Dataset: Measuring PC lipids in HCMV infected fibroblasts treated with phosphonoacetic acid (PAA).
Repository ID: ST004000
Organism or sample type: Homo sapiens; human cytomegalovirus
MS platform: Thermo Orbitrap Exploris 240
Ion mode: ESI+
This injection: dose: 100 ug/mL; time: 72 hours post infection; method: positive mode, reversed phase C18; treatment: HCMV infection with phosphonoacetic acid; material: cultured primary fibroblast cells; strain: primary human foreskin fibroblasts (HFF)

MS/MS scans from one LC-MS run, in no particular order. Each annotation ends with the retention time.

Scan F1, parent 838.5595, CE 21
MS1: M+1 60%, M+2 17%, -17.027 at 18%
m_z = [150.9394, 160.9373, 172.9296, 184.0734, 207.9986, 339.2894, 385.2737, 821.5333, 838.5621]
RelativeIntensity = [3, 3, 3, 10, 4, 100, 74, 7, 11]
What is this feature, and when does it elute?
Tentative composition C46H81NO10P+. RT = 6.2 min.
Peak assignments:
  m/z 838.5621 C46H81NO10P+ (precursor)
  m/z 821.5333 C46H78O10P+
  m/z 385.2737 C25H37O3+
  m/z 339.2894 C21H39O3+
  m/z 184.0734 C5H15NO4P+

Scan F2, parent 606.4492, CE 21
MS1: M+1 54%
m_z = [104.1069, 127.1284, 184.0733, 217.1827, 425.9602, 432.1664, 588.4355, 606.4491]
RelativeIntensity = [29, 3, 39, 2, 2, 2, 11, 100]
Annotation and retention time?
Level 3: LPC 24:1 | C32H64NO7P | [M+H]+. RT = 6.1 min.
Peak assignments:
  m/z 606.4491 C32H65NO7P+ (precursor)
  m/z 184.0733 C5H15NO4P+
  m/z 104.1069 C5H14NO+

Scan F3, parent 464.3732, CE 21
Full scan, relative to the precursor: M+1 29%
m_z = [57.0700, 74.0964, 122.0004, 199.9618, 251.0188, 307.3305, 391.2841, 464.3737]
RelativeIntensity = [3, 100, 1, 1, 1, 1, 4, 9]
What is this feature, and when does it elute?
Tentative composition C28H50NO4+. Confidence 0.71. RT = 5.8 min.
Peak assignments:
  m/z 464.3737 C28H50NO4+ (precursor)
  m/z 74.0964 C4H12N+

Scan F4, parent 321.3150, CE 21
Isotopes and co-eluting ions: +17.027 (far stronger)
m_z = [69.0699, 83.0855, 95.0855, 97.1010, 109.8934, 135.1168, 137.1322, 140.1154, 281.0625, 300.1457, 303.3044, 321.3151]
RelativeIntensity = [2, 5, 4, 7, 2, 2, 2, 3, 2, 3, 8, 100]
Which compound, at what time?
The ion is C22H41O+. Confidence 0.99. RT = 6.1 min.
Peak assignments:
  m/z 321.3151 C22H41O+ (precursor)
  m/z 303.3044 C22H39+
  m/z 137.1322 C10H17+
  m/z 135.1168 C10H15+
  m/z 97.1010 C7H13+
  m/z 95.0855 C7H11+
  m/z 83.0855 C6H11+
  m/z 69.0699 C5H9+

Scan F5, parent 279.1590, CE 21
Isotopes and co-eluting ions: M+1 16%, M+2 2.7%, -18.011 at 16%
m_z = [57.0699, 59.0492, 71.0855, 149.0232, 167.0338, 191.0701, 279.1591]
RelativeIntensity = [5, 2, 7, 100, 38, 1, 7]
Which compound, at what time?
The ion is C16H23O4+. Likely class: Benzene and substituted derivatives. Confidence 1.00. RT = 5.9 min.
Peak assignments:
  m/z 279.1591 C16H23O4+ (precursor)
  m/z 167.0338 C8H7O4+
  m/z 149.0232 C8H5O3+
  m/z 71.0855 C5H11+
  m/z 57.0699 C4H9+

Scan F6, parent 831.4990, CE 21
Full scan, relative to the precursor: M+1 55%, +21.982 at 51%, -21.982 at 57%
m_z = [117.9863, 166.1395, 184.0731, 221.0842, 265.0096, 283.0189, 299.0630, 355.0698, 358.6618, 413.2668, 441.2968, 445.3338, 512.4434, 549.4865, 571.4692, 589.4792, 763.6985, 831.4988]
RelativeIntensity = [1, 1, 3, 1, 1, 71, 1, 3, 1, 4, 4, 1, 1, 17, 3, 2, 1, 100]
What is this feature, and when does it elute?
Likely formula C41H77O13P ([M+Na]+, ion C41H77NaO13P+). Likely class: Glycerophospholipids. Confidence 0.98. RT = 6.2 min.
Peak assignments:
  m/z 831.4988 C41H77NaO13P+ (precursor)
  m/z 571.4692 C35H64NaO4+
  m/z 283.0189 C6H13NaO9P+

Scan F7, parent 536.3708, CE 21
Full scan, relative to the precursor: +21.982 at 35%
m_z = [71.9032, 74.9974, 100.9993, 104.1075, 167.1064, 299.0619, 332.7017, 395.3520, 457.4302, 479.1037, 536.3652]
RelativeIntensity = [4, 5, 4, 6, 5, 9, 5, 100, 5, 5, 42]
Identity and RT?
lysophosphatidylethanolamine; LPE 22:1; C27H54NO7P; [M+H]+. Double-bond position and branching are not determined. RT = 5.6 min.
Peak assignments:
  m/z 536.3652 C27H55NO7P+ (precursor)
  m/z 395.3520 C25H47O3+
  m/z 167.1064 C10H15O2+
  m/z 100.9993 H6O4P+

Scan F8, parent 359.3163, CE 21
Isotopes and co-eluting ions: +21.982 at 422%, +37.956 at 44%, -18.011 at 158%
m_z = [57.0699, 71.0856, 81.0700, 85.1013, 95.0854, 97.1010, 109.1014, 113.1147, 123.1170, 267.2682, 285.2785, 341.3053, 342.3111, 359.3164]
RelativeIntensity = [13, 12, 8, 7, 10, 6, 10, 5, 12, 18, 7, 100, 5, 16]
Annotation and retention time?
Level 3: C21H42O4 | [M+H]+ | MG 18:0 or isomer. Compound class: monoacylglycerol. RT = 5.7 min.
Peak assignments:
  m/z 359.3164 C21H43O4+ (precursor)
  m/z 341.3053 C21H41O3+
  m/z 285.2785 C18H37O2+
  m/z 267.2682 C18H35O+
  m/z 123.1170 C9H15+
  m/z 109.1014 C8H13+
  m/z 97.1010 C7H13+
  m/z 95.0854 C7H11+
  m/z 85.1013 C6H13+
  m/z 81.0700 C6H9+
  m/z 71.0856 C5H11+
  m/z 57.0699 C4H9+

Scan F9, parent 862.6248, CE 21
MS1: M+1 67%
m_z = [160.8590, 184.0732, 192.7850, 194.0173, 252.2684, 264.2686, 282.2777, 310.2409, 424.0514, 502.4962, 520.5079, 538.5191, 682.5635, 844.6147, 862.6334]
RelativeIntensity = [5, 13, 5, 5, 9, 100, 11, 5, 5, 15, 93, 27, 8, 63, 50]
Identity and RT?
Lipid Hex2Cer 18:1;O2/16:0 (C46H87NO13, [M+H]+), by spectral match. Double-bond positions are not determined. Class: dihexosylceramide. RT = 6.0 min.
Peak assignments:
  m/z 862.6334 C46H88NO13+ (precursor)
  m/z 682.5635 C40H76NO7+
  m/z 538.5191 C34H68NO3+
  m/z 520.5079 C34H66NO2+
  m/z 264.2686 C18H34N+
  m/z 252.2684 C17H34N+
  m/z 184.0732 C9H12O4+•

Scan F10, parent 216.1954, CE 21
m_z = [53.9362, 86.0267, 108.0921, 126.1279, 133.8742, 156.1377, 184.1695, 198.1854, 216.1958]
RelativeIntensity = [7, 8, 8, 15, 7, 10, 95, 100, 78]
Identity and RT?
Likely formula C12H25NO2 ([M+H]+, ion C12H26NO2+). Confidence 0.90. RT = 5.6 min.
Peak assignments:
  m/z 216.1958 C12H26NO2+ (precursor)
  m/z 198.1854 C12H24NO+
  m/z 184.1695 C11H22NO+
  m/z 156.1377 C9H18NO+
  m/z 126.1279 C8H16N+

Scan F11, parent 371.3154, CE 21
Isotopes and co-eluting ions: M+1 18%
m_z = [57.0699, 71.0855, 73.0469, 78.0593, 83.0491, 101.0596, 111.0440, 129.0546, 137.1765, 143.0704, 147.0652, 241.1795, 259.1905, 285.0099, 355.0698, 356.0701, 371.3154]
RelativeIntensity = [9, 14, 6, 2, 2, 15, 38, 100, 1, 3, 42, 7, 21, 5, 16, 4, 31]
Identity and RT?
[M+H]+, C22H42O4, CCCCC(CC)COC(=O)CCCCC(=O)OCC(CC)CCCC, Di(2-ethylhexyl) adipate [level 2]. Belongs to Lipids and lipid-like molecules / Fatty Acyls. RT = 5.9 min.
Peak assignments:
  m/z 371.3154 C22H43O4+ (precursor)
  m/z 259.1905 C14H27O4+ from *OC(=O)CCCCC(=O)OCC(CC)CCCC
  m/z 241.1795 C14H25O3+ from *C(=O)CCCCC(=O)OCC(CC)CCCC
  m/z 147.0652 C6H11O4+
  m/z 129.0546 C6H9O3+
  m/z 111.0440 C6H7O2+
  m/z 101.0596 C5H9O2+
  m/z 83.0491 C5H7O+
  m/z 71.0855 C5H11+
  m/z 57.0699 C4H9+ from *CCCC

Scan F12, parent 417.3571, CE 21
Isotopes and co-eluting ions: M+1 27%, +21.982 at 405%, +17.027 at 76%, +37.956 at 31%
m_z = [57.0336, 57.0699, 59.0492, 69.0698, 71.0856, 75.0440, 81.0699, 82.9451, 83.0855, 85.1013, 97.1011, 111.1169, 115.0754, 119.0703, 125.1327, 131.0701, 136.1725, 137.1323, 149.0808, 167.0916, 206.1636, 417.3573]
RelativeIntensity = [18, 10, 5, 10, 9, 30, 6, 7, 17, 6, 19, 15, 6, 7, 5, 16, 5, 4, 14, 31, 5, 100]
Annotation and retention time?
Likely formula C24H48O5 ([M+H]+, ion C24H49O5+). Likely class: Glycerolipids. Confidence 0.85. RT = 5.4 min.
Candidates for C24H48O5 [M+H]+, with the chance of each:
  CCCCCCCCC=CCCCCCCCCOCC(O)COCC(O)CO, p=44%
  CCCCCCCCC=CCCCCCCCCOC(CO)COCC(O)CO, p=12%
  something else, p=44%
Peak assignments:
  m/z 417.3573 C24H49O5+ (precursor)
  m/z 167.0916 C6H15O5+
  m/z 149.0808 C6H13O4+
  m/z 137.1323 C10H17+
  m/z 131.0701 C6H11O3+
  m/z 125.1327 C9H17+
  m/z 119.0703 C5H11O3+
  m/z 115.0754 C6H11O2+
  m/z 111.1169 C8H15+
  m/z 97.1011 C7H13+
  m/z 85.1013 C6H13+
  m/z 83.0855 C6H11+
  m/z 81.0699 C6H9+
  m/z 75.0440 C3H7O2+
  m/z 71.0856 C5H11+
  m/z 69.0698 C5H9+
  m/z 59.0492 C3H7O+
  m/z 57.0699 C4H9+
  m/z 57.0336 C3H5O+

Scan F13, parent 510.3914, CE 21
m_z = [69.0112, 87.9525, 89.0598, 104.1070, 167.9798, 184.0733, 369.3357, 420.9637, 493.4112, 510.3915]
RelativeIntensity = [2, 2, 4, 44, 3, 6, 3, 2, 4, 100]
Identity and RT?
Likely formula C26H56NO6P ([M+H]+, ion C26H57NO6P+). Likely class: Glycerophospholipids. Confidence 0.97. RT = 5.5 min.
Peak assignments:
  m/z 510.3915 C26H57NO6P+ (precursor)
  m/z 369.3357 C23H45O3+
  m/z 184.0733 C5H15NO4P+
  m/z 104.1070 C5H14NO+

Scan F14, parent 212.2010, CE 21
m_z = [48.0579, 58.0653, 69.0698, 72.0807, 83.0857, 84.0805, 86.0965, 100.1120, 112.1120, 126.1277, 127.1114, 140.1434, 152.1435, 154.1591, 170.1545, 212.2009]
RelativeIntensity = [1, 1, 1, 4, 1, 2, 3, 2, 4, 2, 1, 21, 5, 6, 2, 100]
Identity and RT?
The ion is C13H26NO+. Confidence 0.99. RT = 6.2 min.
Peak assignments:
  m/z 212.2009 C13H26NO+ (precursor)
  m/z 170.1545 C10H20NO+
  m/z 154.1591 C10H20N+
  m/z 152.1435 C10H18N+
  m/z 140.1434 C9H18N+
  m/z 127.1114 C8H15O+
  m/z 126.1277 C8H16N+
  m/z 112.1120 C7H14N+
  m/z 100.1120 C6H14N+
  m/z 86.0965 C5H12N+
  m/z 84.0805 C5H10N+
  m/z 83.0857 C6H11+
  m/z 72.0807 C4H10N+
  m/z 69.0698 C5H9+
  m/z 58.0653 C3H8N+

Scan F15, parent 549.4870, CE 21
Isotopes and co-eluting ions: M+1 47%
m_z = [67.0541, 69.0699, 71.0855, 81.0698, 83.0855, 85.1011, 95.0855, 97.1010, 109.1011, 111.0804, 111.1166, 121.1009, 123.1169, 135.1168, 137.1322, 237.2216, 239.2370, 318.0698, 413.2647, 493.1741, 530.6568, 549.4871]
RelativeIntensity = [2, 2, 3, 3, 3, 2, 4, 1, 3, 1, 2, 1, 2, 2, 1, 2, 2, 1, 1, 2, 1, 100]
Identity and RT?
Likely formula C35H66O5 ([M+H-H2O]+, ion C35H65O4+). Likely class: Glycerolipids. Confidence 0.92. RT = 6.2 min.
Peak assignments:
  m/z 549.4871 C35H65O4+ (precursor)
  m/z 239.2370 C16H31O+
  m/z 237.2216 C16H29O+
  m/z 137.1322 C10H17+
  m/z 135.1168 C10H15+
  m/z 123.1169 C9H15+
  m/z 121.1009 C9H13+
  m/z 111.1166 C8H15+
  m/z 111.0804 C7H11O+
  m/z 109.1011 C8H13+
  m/z 97.1010 C7H13+
  m/z 95.0855 C7H11+
  m/z 85.1011 C6H13+
  m/z 83.0855 C6H11+
  m/z 81.0698 C6H9+
  m/z 71.0855 C5H11+
  m/z 69.0699 C5H9+
  m/z 67.0541 C5H7+

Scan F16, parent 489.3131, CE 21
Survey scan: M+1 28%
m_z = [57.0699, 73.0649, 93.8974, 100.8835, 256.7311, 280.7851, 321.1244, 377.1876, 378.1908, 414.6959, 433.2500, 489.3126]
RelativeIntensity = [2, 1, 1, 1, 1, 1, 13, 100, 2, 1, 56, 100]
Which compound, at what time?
Likely formula C29H45O4P ([M+H]+, ion C29H46O4P+). Confidence 0.92. RT = 6.1 min.
Candidates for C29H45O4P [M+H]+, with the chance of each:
  bis(2,4-ditert-butylphenyl) methyl phosphate, COP(=O)(Oc1ccc(C(C)(C)C)cc1C(C)(C)C)Oc1ccc(C(C)(C)C)cc1C(C)(C)C, p=21%
  something else, p=79%
Peak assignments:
  m/z 489.3126 C29H46O4P+ (precursor)
  m/z 433.2500 C25H38O4P+
  m/z 377.1876 C21H30O4P+
  m/z 321.1244 C17H22O4P+

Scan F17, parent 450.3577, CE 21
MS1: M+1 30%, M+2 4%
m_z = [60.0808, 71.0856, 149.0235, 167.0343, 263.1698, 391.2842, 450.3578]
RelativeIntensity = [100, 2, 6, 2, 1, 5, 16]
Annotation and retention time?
The ion is C27H48NO4+. Confidence 0.97. RT = 5.8 min.
Peak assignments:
  m/z 450.3578 C27H48NO4+ (precursor)
  m/z 391.2842 C24H39O4+
  m/z 149.0235 C8H5O3+
  m/z 60.0808 C3H10N+

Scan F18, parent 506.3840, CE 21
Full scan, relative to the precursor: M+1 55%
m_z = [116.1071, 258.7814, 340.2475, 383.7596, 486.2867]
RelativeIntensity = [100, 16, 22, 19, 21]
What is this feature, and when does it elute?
The ion is C30H52NO5+. Likely class: Steroids and steroid derivatives. Confidence 0.91. RT = 5.7 min.
Peak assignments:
  m/z 340.2475 C19H34NO4+
  m/z 116.1071 C6H14NO+

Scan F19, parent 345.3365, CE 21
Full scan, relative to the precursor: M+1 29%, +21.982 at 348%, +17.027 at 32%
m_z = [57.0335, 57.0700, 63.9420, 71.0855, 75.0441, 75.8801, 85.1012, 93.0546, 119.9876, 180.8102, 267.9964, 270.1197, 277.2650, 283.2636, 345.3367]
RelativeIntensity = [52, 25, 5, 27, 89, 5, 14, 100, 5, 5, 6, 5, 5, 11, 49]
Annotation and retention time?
C21H44O3, seen as [M+H]+: MG O-18:0. (ether monoacylglycerol). RT = 6.0 min.
Peak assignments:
  m/z 345.3367 C21H45O3+ (precursor)
  m/z 93.0546 C3H9O3+
  m/z 85.1012 C6H13+
  m/z 75.0441 C3H7O2+
  m/z 71.0855 C5H11+
  m/z 57.0700 C4H9+
  m/z 57.0335 C3H5O+

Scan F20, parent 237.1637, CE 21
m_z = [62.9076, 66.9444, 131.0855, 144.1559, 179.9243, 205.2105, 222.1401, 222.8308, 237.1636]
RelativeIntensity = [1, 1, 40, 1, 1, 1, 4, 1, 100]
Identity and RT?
The ion is C18H21+. Confidence 0.98. RT = 6.1 min.
Peak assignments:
  m/z 237.1636 C18H21+ (precursor)
  m/z 131.0855 C10H11+

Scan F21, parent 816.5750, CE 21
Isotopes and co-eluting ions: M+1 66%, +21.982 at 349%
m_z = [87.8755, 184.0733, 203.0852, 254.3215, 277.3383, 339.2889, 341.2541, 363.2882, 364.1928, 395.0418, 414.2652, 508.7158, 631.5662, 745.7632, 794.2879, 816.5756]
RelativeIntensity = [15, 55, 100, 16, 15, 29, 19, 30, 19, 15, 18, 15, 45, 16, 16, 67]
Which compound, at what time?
PS 38:2, C44H82NO10P, [M+H]+; phosphatidylserine by its class-specific fragments. Only the total of carbons and double bonds is known. RT = 6.3 min.
Peak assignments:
  m/z 816.5756 C44H83NO10P+ (precursor)
  m/z 631.5662 C41H75O4+
  m/z 363.2882 C23H39O3+
  m/z 339.2889 C21H39O3+
  m/z 203.0852 C16H11+

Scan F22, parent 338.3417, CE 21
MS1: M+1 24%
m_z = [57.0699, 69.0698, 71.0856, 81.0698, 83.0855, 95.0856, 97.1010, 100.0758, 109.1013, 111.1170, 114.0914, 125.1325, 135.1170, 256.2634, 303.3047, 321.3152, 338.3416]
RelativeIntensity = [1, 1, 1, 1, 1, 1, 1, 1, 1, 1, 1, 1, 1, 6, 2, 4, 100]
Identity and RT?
The ion is C22H44NO+. Confidence 1.00. RT = 5.5 min.
Peak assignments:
  m/z 338.3416 C22H44NO+ (precursor)
  m/z 321.3152 C22H41O+
  m/z 303.3047 C22H39+
  m/z 256.2634 C16H34NO+
  m/z 135.1170 C10H15+
  m/z 125.1325 C9H17+
  m/z 114.0914 C6H12NO+
  m/z 111.1170 C8H15+
  m/z 109.1013 C8H13+
  m/z 100.0758 C5H10NO+
  m/z 97.1010 C7H13+
  m/z 95.0856 C7H11+
  m/z 83.0855 C6H11+
  m/z 81.0698 C6H9+
  m/z 71.0856 C5H11+
  m/z 69.0698 C5H9+
  m/z 57.0699 C4H9+

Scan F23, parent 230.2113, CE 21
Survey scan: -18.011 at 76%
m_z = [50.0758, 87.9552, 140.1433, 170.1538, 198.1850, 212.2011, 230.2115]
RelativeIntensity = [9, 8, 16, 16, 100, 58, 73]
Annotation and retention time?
Likely formula C13H27NO2 ([M+H]+, ion C13H28NO2+). Confidence 0.89. RT = 5.8 min.
Peak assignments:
  m/z 230.2115 C13H28NO2+ (precursor)
  m/z 212.2011 C13H26NO+
  m/z 198.1850 C12H24NO+
  m/z 170.1538 C10H20NO+
  m/z 140.1433 C9H18N+
